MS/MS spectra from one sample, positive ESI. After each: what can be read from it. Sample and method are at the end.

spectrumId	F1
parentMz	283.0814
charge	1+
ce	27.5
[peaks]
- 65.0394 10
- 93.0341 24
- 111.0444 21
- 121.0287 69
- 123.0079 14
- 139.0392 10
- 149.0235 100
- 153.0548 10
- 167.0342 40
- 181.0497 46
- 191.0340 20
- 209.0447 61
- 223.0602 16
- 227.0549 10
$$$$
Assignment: The ion is C13H15O7+. Confidence 1.00.
Peak formulas, by exact mass: m/z 65.0394 C5H5+; m/z 93.0341 C6H5O+; m/z 111.0444 C6H7O2+; m/z 121.0287 C7H5O2+; m/z 139.0392 C7H7O3+; m/z 149.0235 C8H5O3+; m/z 153.0548 C8H9O3+; m/z 167.0342 C8H7O4+; m/z 181.0497 C9H9O4+; m/z 191.0340 C10H7O4+ (C3H8O3 lost); m/z 209.0447 C10H9O5+ (C3H6O2 lost); m/z 223.0602 C11H11O5+ (C2H4O2 lost); m/z 227.0549 C10H11O6+ (C3H4O lost)

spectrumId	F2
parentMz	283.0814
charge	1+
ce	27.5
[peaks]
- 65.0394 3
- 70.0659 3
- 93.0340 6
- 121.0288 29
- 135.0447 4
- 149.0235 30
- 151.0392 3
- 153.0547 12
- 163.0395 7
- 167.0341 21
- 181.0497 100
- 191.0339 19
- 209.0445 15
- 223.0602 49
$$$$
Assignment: The ion is C13H15O7+. Confidence 1.00.
Peak formulas, by exact mass: m/z 93.0340 C6H5O+; m/z 121.0288 C7H5O2+; m/z 135.0447 C8H7O2+; m/z 149.0235 C8H5O3+; m/z 153.0547 C8H9O3+; m/z 163.0395 C9H7O3+; m/z 167.0341 C8H7O4+; m/z 181.0497 C9H9O4+; m/z 191.0339 C10H7O4+ (C3H8O3 lost); m/z 209.0445 C10H9O5+ (C3H6O2 lost); m/z 223.0602 C11H11O5+ (C2H4O2 lost)

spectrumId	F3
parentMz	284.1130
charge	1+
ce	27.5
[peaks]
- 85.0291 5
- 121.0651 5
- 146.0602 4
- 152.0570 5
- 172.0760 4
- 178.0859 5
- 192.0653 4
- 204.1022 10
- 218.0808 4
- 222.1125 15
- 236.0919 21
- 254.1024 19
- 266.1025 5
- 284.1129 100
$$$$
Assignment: The ion is C13H18NO6+. Confidence 0.99.
Peak formulas, by exact mass: m/z 85.0291 C4H5O2+; m/z 121.0651 C8H9O+; m/z 146.0602 C9H8NO+; m/z 172.0760 C11H10NO+; m/z 178.0859 C10H12NO2+; m/z 192.0653 C10H10NO3+ (C3H8O3 lost); m/z 204.1022 C12H14NO2+ (CH4O4 lost); m/z 218.0808 C12H12NO3+ (CH6O3 lost); m/z 222.1125 C12H16NO3+ (CH2O3 lost); m/z 236.0919 C12H14NO4+ (CH4O2 lost); m/z 254.1024 C12H16NO5+ (CH2O lost); m/z 266.1025 C13H16NO5+ (H2O lost); m/z 284.1129 C13H18NO6+ precursor

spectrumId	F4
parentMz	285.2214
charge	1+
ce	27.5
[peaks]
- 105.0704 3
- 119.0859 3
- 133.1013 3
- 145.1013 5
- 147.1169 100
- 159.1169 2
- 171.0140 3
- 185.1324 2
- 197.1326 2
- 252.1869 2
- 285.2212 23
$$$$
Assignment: The ion is C20H29O+. Confidence 0.99.
Peak formulas, by exact mass: m/z 145.1013 C11H13+; m/z 147.1169 C11H15+; m/z 285.2212 C20H29O+ precursor

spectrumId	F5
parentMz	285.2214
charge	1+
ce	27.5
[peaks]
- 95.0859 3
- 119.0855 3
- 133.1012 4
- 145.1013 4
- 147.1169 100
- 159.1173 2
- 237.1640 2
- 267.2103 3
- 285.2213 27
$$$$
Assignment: The ion is C20H29O+. Confidence 0.99.
Peak formulas, by exact mass: m/z 147.1169 C11H15+; m/z 285.2213 C20H29O+ precursor

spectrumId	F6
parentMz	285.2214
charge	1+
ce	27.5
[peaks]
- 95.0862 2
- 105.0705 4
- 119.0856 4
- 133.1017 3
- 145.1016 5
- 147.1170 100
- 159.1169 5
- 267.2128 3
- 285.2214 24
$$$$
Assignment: The ion is C20H29O+. Confidence 0.99.
Peak formulas, by exact mass: m/z 145.1016 C11H13+; m/z 147.1170 C11H15+; m/z 159.1169 C12H15+; m/z 285.2214 C20H29O+ precursor

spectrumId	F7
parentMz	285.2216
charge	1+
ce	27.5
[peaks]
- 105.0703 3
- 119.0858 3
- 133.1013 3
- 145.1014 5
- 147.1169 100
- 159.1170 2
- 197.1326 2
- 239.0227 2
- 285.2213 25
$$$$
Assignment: The ion is C20H29O+. Confidence 0.99.
Peak formulas, by exact mass: m/z 145.1014 C11H13+; m/z 147.1169 C11H15+; m/z 285.2213 C20H29O+ precursor

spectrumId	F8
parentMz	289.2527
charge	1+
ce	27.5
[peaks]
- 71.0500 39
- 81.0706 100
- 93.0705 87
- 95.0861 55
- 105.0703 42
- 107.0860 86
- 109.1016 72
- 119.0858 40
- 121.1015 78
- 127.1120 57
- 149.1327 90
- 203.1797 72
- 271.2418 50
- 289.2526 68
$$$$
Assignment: The ion is C20H33O+. Confidence 1.00.
Peak formulas, by exact mass: m/z 71.0500 C4H7O+; m/z 81.0706 C6H9+; m/z 93.0705 C7H9+; m/z 95.0861 C7H11+; m/z 105.0703 C8H9+; m/z 107.0860 C8H11+; m/z 109.1016 C8H13+; m/z 119.0858 C9H11+; m/z 121.1015 C9H13+; m/z 127.1120 C8H15O+; m/z 149.1327 C11H17+; m/z 203.1797 C15H23+ (C5H10O lost); m/z 271.2418 C20H31+ (H2O lost); m/z 289.2526 C20H33O+ precursor

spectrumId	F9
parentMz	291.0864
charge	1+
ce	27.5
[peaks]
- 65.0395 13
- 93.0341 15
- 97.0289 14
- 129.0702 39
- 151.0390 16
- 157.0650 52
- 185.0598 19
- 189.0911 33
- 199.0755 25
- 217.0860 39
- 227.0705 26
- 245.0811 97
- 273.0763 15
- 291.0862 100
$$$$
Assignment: Ion C15H15O6+, likely [M+H]+ of C15H14O6; structure open. Confidence 0.91.
Peak formulas, by exact mass: m/z 65.0395 C5H5+; m/z 93.0341 C6H5O+; m/z 97.0289 C5H5O2+; m/z 129.0702 C10H9+; m/z 151.0390 C8H7O3+; m/z 157.0650 C11H9O+; m/z 185.0598 C12H9O2+; m/z 189.0911 C12H13O2+; m/z 199.0755 C13H11O2+ (C2H4O4 lost); m/z 217.0860 C13H13O3+ (C2H2O3 lost); m/z 227.0705 C14H11O3+ (CH2O2 + H2O lost); m/z 245.0811 C14H13O4+ (CH2O2 lost); m/z 273.0763 C15H13O5+ (H2O lost); m/z 291.0862 C15H15O6+ precursor

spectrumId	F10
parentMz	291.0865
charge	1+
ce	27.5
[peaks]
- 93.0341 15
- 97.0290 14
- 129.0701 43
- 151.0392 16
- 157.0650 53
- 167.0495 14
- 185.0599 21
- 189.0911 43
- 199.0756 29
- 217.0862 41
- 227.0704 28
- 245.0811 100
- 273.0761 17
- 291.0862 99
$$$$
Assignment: Ion C15H15O6+, likely [M+H]+ of C15H14O6; structure open. Confidence 0.91.
Peak formulas, by exact mass: m/z 93.0341 C6H5O+; m/z 97.0290 C5H5O2+; m/z 129.0701 C10H9+; m/z 151.0392 C8H7O3+; m/z 157.0650 C11H9O+; m/z 167.0495 C12H7O+; m/z 185.0599 C12H9O2+; m/z 189.0911 C12H13O2+; m/z 199.0756 C13H11O2+ (C2H4O4 lost); m/z 217.0862 C13H13O3+ (C2H2O3 lost); m/z 227.0704 C14H11O3+ (CH2O2 + H2O lost); m/z 245.0811 C14H13O4+ (CH2O2 lost); m/z 273.0761 C15H13O5+ (H2O lost); m/z 291.0862 C15H15O6+ precursor

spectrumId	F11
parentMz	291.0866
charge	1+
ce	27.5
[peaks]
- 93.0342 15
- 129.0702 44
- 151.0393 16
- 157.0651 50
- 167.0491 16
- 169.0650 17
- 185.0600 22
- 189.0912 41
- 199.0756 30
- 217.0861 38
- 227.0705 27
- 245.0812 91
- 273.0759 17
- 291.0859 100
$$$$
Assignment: Ion C15H15O6+, likely [M+H]+ of C15H14O6; structure open. Confidence 0.90.
Peak formulas, by exact mass: m/z 93.0342 C6H5O+; m/z 129.0702 C10H9+; m/z 151.0393 C8H7O3+; m/z 157.0651 C11H9O+; m/z 167.0491 C12H7O+; m/z 169.0650 C12H9O+; m/z 185.0600 C12H9O2+; m/z 189.0912 C12H13O2+; m/z 199.0756 C13H11O2+ (C2H4O4 lost); m/z 217.0861 C13H13O3+ (C2H2O3 lost); m/z 227.0705 C14H11O3+ (CH2O2 + H2O lost); m/z 245.0812 C14H13O4+ (CH2O2 lost); m/z 273.0759 C15H13O5+ (H2O lost); m/z 291.0859 C15H15O6+ precursor

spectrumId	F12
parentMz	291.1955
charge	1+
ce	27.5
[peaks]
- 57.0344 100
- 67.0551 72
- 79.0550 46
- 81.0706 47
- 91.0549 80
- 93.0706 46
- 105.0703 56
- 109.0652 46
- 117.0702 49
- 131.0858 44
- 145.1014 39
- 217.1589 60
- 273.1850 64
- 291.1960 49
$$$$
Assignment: The ion is C18H27O3+. Confidence 1.00.
Peak formulas, by exact mass: m/z 57.0344 C3H5O+; m/z 67.0551 C5H7+; m/z 79.0550 C6H7+; m/z 81.0706 C6H9+; m/z 91.0549 C7H7+; m/z 93.0706 C7H9+; m/z 105.0703 C8H9+; m/z 109.0652 C7H9O+; m/z 117.0702 C9H9+; m/z 131.0858 C10H11+; m/z 145.1014 C11H13+; m/z 217.1589 C15H21O+ (C3H6O2 lost); m/z 273.1850 C18H25O2+ (H2O lost); m/z 291.1960 C18H27O3+ precursor

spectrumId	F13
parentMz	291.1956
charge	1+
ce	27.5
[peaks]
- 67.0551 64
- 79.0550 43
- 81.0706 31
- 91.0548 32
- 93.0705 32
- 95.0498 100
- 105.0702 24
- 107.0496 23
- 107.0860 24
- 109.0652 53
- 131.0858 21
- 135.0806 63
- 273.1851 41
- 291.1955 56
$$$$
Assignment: The ion is C18H27O3+. Confidence 1.00.
Peak formulas, by exact mass: m/z 67.0551 C5H7+; m/z 79.0550 C6H7+; m/z 81.0706 C6H9+; m/z 91.0548 C7H7+; m/z 93.0705 C7H9+; m/z 95.0498 C6H7O+; m/z 105.0702 C8H9+; m/z 107.0496 C7H7O+; m/z 107.0860 C8H11+; m/z 109.0652 C7H9O+; m/z 131.0858 C10H11+; m/z 135.0806 C9H11O+; m/z 273.1851 C18H25O2+ (H2O lost); m/z 291.1955 C18H27O3+ precursor

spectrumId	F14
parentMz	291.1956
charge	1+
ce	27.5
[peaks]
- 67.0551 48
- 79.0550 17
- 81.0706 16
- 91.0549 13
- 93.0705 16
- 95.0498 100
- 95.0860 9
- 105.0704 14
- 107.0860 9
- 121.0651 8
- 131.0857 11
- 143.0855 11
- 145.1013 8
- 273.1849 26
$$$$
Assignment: The ion is C18H27O3+. Confidence 1.00.
Peak formulas, by exact mass: m/z 67.0551 C5H7+; m/z 79.0550 C6H7+; m/z 81.0706 C6H9+; m/z 91.0549 C7H7+; m/z 93.0705 C7H9+; m/z 95.0498 C6H7O+; m/z 95.0860 C7H11+; m/z 105.0704 C8H9+; m/z 107.0860 C8H11+; m/z 121.0651 C8H9O+; m/z 131.0857 C10H11+; m/z 143.0855 C11H11+; m/z 145.1013 C11H13+; m/z 273.1849 C18H25O2+ (H2O lost)

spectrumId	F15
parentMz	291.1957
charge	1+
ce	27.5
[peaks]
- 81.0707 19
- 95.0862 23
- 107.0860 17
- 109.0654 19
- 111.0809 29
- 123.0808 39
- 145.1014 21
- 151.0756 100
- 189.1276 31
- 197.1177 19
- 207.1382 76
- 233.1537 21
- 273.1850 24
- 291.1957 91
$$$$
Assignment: The ion is C18H27O3+. Confidence 0.99.
Peak formulas, by exact mass: m/z 81.0707 C6H9+; m/z 95.0862 C7H11+; m/z 107.0860 C8H11+; m/z 109.0654 C7H9O+; m/z 111.0809 C7H11O+; m/z 123.0808 C8H11O+; m/z 145.1014 C11H13+; m/z 151.0756 C9H11O2+; m/z 189.1276 C13H17O+; m/z 197.1177 C11H17O3+ (C7H10 lost); m/z 207.1382 C13H19O2+ (C5H8O lost); m/z 233.1537 C15H21O2+ (C3H6O lost); m/z 273.1850 C18H25O2+ (H2O lost); m/z 291.1957 C18H27O3+ precursor

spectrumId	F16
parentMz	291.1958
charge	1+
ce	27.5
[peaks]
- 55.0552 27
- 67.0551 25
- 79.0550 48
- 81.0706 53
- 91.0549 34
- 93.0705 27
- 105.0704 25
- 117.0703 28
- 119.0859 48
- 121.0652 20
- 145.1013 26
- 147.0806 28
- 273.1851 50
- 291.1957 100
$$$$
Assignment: The ion is C18H27O3+. Confidence 1.00.
Peak formulas, by exact mass: m/z 55.0552 C4H7+; m/z 67.0551 C5H7+; m/z 79.0550 C6H7+; m/z 81.0706 C6H9+; m/z 91.0549 C7H7+; m/z 93.0705 C7H9+; m/z 105.0704 C8H9+; m/z 117.0703 C9H9+; m/z 119.0859 C9H11+; m/z 121.0652 C8H9O+; m/z 145.1013 C11H13+; m/z 147.0806 C10H11O+; m/z 273.1851 C18H25O2+ (H2O lost); m/z 291.1957 C18H27O3+ precursor

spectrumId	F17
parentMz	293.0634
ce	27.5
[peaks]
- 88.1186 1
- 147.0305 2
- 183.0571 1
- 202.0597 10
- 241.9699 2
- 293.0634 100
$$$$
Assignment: Unassigned.

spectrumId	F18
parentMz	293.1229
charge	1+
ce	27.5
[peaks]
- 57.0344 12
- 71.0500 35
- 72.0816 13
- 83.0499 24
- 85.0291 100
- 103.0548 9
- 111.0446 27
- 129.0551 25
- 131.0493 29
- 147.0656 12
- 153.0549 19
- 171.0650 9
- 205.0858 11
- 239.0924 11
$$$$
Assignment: The ion is C12H21O8+. Confidence 1.00.
Peak formulas, by exact mass: m/z 57.0344 C3H5O+; m/z 71.0500 C4H7O+; m/z 83.0499 C5H7O+; m/z 85.0291 C4H5O2+; m/z 103.0548 C8H7+; m/z 111.0446 C6H7O2+; m/z 129.0551 C6H9O3+; m/z 131.0493 C9H7O+; m/z 147.0656 C6H11O4+; m/z 153.0549 C8H9O3+; m/z 171.0650 C8H11O4+; m/z 239.0924 C12H15O5+ (3 H2O lost)

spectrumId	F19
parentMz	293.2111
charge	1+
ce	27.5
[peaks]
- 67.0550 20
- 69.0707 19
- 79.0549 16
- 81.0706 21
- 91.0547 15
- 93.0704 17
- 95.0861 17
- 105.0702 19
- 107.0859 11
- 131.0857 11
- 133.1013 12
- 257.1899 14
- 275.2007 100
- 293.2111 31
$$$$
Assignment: Ion C18H29O3+, likely [M+H]+ of C18H28O3; structure open. Confidence 0.82.
Peak formulas, by exact mass: m/z 67.0550 C5H7+; m/z 69.0707 C5H9+; m/z 79.0549 C6H7+; m/z 81.0706 C6H9+; m/z 91.0547 C7H7+; m/z 93.0704 C7H9+; m/z 95.0861 C7H11+; m/z 105.0702 C8H9+; m/z 107.0859 C8H11+; m/z 131.0857 C10H11+; m/z 133.1013 C10H13+; m/z 257.1899 C18H25O+ (2 H2O lost); m/z 275.2007 C18H27O2+ (H2O lost); m/z 293.2111 C18H29O3+ precursor

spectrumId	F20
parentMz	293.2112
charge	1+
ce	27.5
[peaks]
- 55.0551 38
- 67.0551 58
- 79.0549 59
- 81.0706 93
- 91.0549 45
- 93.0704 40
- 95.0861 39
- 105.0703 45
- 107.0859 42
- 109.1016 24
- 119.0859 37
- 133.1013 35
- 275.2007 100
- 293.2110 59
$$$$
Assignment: The ion is C18H29O3+. Class: Fatty Acyls. Confidence 1.00.
Peak formulas, by exact mass: m/z 55.0551 C4H7+; m/z 67.0551 C5H7+; m/z 79.0549 C6H7+; m/z 81.0706 C6H9+; m/z 91.0549 C7H7+; m/z 93.0704 C7H9+; m/z 95.0861 C7H11+; m/z 105.0703 C8H9+; m/z 107.0859 C8H11+; m/z 109.1016 C8H13+; m/z 119.0859 C9H11+; m/z 133.1013 C10H13+; m/z 275.2007 C18H27O2+ (H2O lost); m/z 293.2110 C18H29O3+ precursor

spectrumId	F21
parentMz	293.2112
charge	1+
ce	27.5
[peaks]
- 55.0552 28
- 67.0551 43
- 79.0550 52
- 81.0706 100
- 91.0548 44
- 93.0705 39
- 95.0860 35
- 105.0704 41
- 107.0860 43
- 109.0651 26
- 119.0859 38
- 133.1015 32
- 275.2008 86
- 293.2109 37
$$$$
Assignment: The ion is C18H29O3+. Confidence 1.00.
Peak formulas, by exact mass: m/z 55.0552 C4H7+; m/z 67.0551 C5H7+; m/z 79.0550 C6H7+; m/z 81.0706 C6H9+; m/z 91.0548 C7H7+; m/z 93.0705 C7H9+; m/z 95.0860 C7H11+; m/z 105.0704 C8H9+; m/z 107.0860 C8H11+; m/z 109.0651 C7H9O+; m/z 119.0859 C9H11+; m/z 133.1015 C10H13+; m/z 275.2008 C18H27O2+ (H2O lost); m/z 293.2109 C18H29O3+ precursor

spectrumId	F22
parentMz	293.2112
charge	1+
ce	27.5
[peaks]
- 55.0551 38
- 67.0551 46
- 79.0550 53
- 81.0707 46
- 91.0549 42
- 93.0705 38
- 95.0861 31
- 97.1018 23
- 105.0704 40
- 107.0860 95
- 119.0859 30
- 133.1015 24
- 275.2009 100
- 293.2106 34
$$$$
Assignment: The ion is C18H29O3+. Class: Fatty Acyls. Confidence 1.00.
Peak formulas, by exact mass: m/z 55.0551 C4H7+; m/z 67.0551 C5H7+; m/z 79.0550 C6H7+; m/z 81.0707 C6H9+; m/z 91.0549 C7H7+; m/z 93.0705 C7H9+; m/z 95.0861 C7H11+; m/z 97.1018 C7H13+; m/z 105.0704 C8H9+; m/z 107.0860 C8H11+; m/z 119.0859 C9H11+; m/z 133.1015 C10H13+; m/z 275.2009 C18H27O2+ (H2O lost); m/z 293.2106 C18H29O3+ precursor

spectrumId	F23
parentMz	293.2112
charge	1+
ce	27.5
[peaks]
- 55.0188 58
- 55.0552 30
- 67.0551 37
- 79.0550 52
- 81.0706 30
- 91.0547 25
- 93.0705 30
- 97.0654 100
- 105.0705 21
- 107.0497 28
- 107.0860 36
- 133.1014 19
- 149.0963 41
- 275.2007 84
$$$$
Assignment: The ion is C18H29O3+. Confidence 1.00.
Peak formulas, by exact mass: m/z 55.0188 C3H3O+; m/z 55.0552 C4H7+; m/z 67.0551 C5H7+; m/z 79.0550 C6H7+; m/z 81.0706 C6H9+; m/z 91.0547 C7H7+; m/z 93.0705 C7H9+; m/z 97.0654 C6H9O+; m/z 105.0705 C8H9+; m/z 107.0497 C7H7O+; m/z 107.0860 C8H11+; m/z 133.1014 C10H13+; m/z 149.0963 C10H13O+; m/z 275.2007 C18H27O2+ (H2O lost)

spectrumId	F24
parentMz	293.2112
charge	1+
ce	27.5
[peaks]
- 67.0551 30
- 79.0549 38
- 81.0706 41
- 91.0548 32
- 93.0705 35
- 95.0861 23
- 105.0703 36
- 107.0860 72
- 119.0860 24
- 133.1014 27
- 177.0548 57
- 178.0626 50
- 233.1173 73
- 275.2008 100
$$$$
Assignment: The ion is C18H29O3+. Confidence 1.00.
Peak formulas, by exact mass: m/z 67.0551 C5H7+; m/z 79.0549 C6H7+; m/z 81.0706 C6H9+; m/z 91.0548 C7H7+; m/z 93.0705 C7H9+; m/z 95.0861 C7H11+; m/z 105.0703 C8H9+; m/z 107.0860 C8H11+; m/z 119.0860 C9H11+; m/z 133.1014 C10H13+; m/z 275.2008 C18H27O2+ (H2O lost)

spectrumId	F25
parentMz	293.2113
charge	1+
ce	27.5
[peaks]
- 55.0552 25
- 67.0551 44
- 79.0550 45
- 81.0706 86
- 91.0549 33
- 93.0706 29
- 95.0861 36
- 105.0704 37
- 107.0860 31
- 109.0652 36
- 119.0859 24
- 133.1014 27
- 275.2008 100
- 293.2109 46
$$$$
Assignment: The ion is C18H29O3+. Confidence 1.00.
Peak formulas, by exact mass: m/z 55.0552 C4H7+; m/z 67.0551 C5H7+; m/z 79.0550 C6H7+; m/z 81.0706 C6H9+; m/z 91.0549 C7H7+; m/z 93.0706 C7H9+; m/z 95.0861 C7H11+; m/z 105.0704 C8H9+; m/z 107.0860 C8H11+; m/z 109.0652 C7H9O+; m/z 119.0859 C9H11+; m/z 133.1014 C10H13+; m/z 275.2008 C18H27O2+ (H2O lost); m/z 293.2109 C18H29O3+ precursor

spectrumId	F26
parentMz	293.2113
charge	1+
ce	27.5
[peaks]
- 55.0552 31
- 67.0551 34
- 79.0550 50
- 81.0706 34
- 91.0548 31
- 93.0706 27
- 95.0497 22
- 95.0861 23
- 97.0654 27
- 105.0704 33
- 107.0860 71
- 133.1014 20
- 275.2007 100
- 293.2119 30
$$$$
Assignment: The ion is C18H29O3+. Class: Fatty Acyls. Confidence 1.00.
Peak formulas, by exact mass: m/z 55.0552 C4H7+; m/z 67.0551 C5H7+; m/z 79.0550 C6H7+; m/z 81.0706 C6H9+; m/z 91.0548 C7H7+; m/z 93.0706 C7H9+; m/z 95.0497 C6H7O+; m/z 95.0861 C7H11+; m/z 97.0654 C6H9O+; m/z 105.0704 C8H9+; m/z 107.0860 C8H11+; m/z 133.1014 C10H13+; m/z 275.2007 C18H27O2+ (H2O lost); m/z 293.2119 C18H29O3+ precursor

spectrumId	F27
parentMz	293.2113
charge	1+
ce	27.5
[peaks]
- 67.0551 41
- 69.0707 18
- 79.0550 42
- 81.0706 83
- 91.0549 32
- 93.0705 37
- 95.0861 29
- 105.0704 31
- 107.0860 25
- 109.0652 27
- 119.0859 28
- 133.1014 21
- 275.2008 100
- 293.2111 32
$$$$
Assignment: The ion is C18H29O3+. Confidence 1.00.
Peak formulas, by exact mass: m/z 67.0551 C5H7+; m/z 69.0707 C5H9+; m/z 79.0550 C6H7+; m/z 81.0706 C6H9+; m/z 91.0549 C7H7+; m/z 93.0705 C7H9+; m/z 95.0861 C7H11+; m/z 105.0704 C8H9+; m/z 107.0860 C8H11+; m/z 109.0652 C7H9O+; m/z 119.0859 C9H11+; m/z 133.1014 C10H13+; m/z 275.2008 C18H27O2+ (H2O lost); m/z 293.2111 C18H29O3+ precursor

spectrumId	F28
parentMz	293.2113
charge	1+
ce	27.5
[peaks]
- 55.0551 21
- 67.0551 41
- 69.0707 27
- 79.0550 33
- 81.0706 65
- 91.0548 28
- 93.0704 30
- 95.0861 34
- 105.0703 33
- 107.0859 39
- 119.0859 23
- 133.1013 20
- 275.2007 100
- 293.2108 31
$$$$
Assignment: The ion is C18H29O3+. Class: Fatty Acyls. Confidence 1.00.
Peak formulas, by exact mass: m/z 55.0551 C4H7+; m/z 67.0551 C5H7+; m/z 69.0707 C5H9+; m/z 79.0550 C6H7+; m/z 81.0706 C6H9+; m/z 91.0548 C7H7+; m/z 93.0704 C7H9+; m/z 95.0861 C7H11+; m/z 105.0703 C8H9+; m/z 107.0859 C8H11+; m/z 119.0859 C9H11+; m/z 133.1013 C10H13+; m/z 275.2007 C18H27O2+ (H2O lost); m/z 293.2108 C18H29O3+ precursor

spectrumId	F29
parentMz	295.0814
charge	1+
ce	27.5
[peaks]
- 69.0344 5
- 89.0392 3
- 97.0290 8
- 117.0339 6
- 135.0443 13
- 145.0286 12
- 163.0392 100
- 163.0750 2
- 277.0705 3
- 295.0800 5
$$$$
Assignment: The ion is C14H15O7+. Confidence 1.00.
Peak formulas, by exact mass: m/z 69.0344 C4H5O+; m/z 97.0290 C5H5O2+; m/z 117.0339 C8H5O+; m/z 135.0443 C8H7O2+; m/z 145.0286 C9H5O2+; m/z 163.0392 C9H7O3+; m/z 295.0800 C14H15O7+ precursor

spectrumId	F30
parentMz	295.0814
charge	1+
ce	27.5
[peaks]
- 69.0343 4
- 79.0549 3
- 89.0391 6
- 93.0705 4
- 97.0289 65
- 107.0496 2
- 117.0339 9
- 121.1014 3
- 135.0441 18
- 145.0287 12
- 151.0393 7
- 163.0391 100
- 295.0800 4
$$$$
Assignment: Level 3: related to the [M+H-H2O]+ ion of Chlorogenic Acid, O=C(C=Cc1ccc(O)c(O)c1)OC1CC(O)(C(=O)O)CC(O)C1O, with -C2H2O (-42.0106 Da). That gives C14H15O7+. The scaffold is a hypothesis.
Peak formulas, by exact mass: m/z 69.0343 C4H5O+; m/z 89.0391 C7H5+; m/z 97.0289 C5H5O2+; m/z 117.0339 C8H5O+; m/z 135.0441 C8H7O2+; m/z 145.0287 C9H5O2+; m/z 163.0391 C9H7O3+; m/z 295.0800 C14H15O7+ precursor

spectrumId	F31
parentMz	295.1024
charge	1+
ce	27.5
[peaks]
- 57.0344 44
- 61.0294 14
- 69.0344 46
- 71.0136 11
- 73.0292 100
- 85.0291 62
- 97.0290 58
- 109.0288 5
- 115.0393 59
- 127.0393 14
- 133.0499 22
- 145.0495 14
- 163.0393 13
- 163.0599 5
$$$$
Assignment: The ion is C11H19O9+. Confidence 1.00.
Candidates for C11H20O10 [M+H-H2O]+, with the chance of each: 15% Vicianose, OC1COC(OCC2OC(O)C(O)C(O)C2O)C(O)C1O; 3% O=CC(O)C(O)C(O)COC1OC(CO)C(O)C(O)C1O; 82% something else
Peak formulas, by exact mass: m/z 57.0344 C3H5O+; m/z 61.0294 C2H5O2+; m/z 69.0344 C4H5O+; m/z 71.0136 C3H3O2+; m/z 73.0292 C3H5O2+; m/z 85.0291 C4H5O2+; m/z 97.0290 C5H5O2+; m/z 109.0288 C6H5O2+; m/z 115.0393 C5H7O3+; m/z 127.0393 C6H7O3+; m/z 133.0499 C5H9O4+; m/z 145.0495 C6H9O4+; m/z 163.0393 C9H7O3+; m/z 163.0599 C6H11O5+

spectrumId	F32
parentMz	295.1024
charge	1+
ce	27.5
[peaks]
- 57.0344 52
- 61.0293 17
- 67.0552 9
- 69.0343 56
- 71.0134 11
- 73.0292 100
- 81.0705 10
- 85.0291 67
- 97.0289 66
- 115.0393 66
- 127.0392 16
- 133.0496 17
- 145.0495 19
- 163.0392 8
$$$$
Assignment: The ion is C11H19O9+. Confidence 1.00.
Candidates for C11H20O10 [M+H-H2O]+, with the chance of each: 15% Vicianose, OC1COC(OCC2OC(O)C(O)C(O)C2O)C(O)C1O; 3% O=CC(O)C(O)C(O)COC1OC(CO)C(O)C(O)C1O; 82% something else
Peak formulas, by exact mass: m/z 57.0344 C3H5O+; m/z 61.0293 C2H5O2+; m/z 67.0552 C5H7+; m/z 69.0343 C4H5O+; m/z 71.0134 C3H3O2+; m/z 73.0292 C3H5O2+; m/z 81.0705 C6H9+; m/z 85.0291 C4H5O2+; m/z 97.0289 C5H5O2+; m/z 115.0393 C5H7O3+; m/z 127.0392 C6H7O3+; m/z 133.0496 C5H9O4+; m/z 145.0495 C6H9O4+; m/z 163.0392 C9H7O3+

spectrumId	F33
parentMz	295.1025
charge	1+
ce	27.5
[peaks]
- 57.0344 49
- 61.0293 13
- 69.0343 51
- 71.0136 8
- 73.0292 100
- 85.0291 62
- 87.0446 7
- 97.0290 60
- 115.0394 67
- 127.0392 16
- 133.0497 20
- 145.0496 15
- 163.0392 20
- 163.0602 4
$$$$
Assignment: The ion is C11H19O9+. Confidence 1.00.
Candidates for C11H20O10 [M+H-H2O]+, with the chance of each: 15% Vicianose, OC1COC(OCC2OC(O)C(O)C(O)C2O)C(O)C1O; 3% O=CC(O)C(O)C(O)COC1OC(CO)C(O)C(O)C1O; 82% something else
Peak formulas, by exact mass: m/z 57.0344 C3H5O+; m/z 61.0293 C2H5O2+; m/z 69.0343 C4H5O+; m/z 71.0136 C3H3O2+; m/z 73.0292 C3H5O2+; m/z 85.0291 C4H5O2+; m/z 87.0446 C4H7O2+; m/z 97.0290 C5H5O2+; m/z 115.0394 C5H7O3+; m/z 127.0392 C6H7O3+; m/z 133.0497 C5H9O4+; m/z 145.0496 C6H9O4+; m/z 163.0392 C9H7O3+; m/z 163.0602 C6H11O5+

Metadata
Species named by the depositors: Osmanthus fragrans
MS platform: Q Exactive
Data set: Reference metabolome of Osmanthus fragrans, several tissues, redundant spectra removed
